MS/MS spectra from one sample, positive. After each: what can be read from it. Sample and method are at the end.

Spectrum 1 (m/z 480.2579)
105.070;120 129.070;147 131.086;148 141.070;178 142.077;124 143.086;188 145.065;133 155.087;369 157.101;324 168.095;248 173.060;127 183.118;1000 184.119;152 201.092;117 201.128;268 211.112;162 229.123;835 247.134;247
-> Likely formula C25H34O8 ([M+NH4]+, ion C25H38NO8+). Likely class: Prenol lipids. Confidence 0.98. RT = 230 s.
Ranked candidates for C25H34O8 [M+NH4]+: C=C(C)C(=O)OCC1=C(C(C)CCCOC(C)=O)C(OC(=O)C(C)C)C2C(=C)C(=O)OC2C1 (in silico) 0.08; C=C(C)C(=O)OCC1=C(C(C)CCCOC(=O)C(C)C)C(OC(C)=O)C2C(=C)C(=O)OC2C1 (in silico) 0.04; something else 0.88

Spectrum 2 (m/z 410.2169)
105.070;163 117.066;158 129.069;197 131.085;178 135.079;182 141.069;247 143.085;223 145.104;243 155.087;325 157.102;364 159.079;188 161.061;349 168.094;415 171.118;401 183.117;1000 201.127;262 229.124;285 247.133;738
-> Likely formula C21H28O7 ([M+NH4]+, ion C21H32NO7+). Likely class: Prenol lipids. Confidence 0.98. RT = 186 s

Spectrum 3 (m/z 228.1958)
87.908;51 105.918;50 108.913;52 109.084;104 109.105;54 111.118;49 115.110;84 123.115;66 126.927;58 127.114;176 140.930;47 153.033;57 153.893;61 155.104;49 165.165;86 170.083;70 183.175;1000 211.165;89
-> Composition C13H26NO2+; not identified further. Confidence 0.96. RT = 176 s

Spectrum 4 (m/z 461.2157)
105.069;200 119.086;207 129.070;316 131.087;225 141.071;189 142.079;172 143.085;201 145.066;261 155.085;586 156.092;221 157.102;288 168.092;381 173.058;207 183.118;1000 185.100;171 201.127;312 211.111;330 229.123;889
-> Composition C25H33O8+; not identified further. Confidence 0.97. RT = 228 s

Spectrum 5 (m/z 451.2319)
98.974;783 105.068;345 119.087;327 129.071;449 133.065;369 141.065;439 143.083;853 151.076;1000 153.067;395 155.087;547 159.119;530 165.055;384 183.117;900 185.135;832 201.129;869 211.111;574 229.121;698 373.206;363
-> Composition C24H35O8+; not identified further. Confidence 0.94. RT = 224 s

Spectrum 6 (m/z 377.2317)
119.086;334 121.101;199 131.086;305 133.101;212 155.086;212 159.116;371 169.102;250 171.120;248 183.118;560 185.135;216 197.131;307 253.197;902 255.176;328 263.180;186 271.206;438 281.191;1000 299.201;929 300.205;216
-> Composition C22H33O5+; not identified further. Confidence 0.99. RT = 133 s

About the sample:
Mass spectrometer: Maxis II HD Bruker q-TOF
Run details: run type: standard
Title: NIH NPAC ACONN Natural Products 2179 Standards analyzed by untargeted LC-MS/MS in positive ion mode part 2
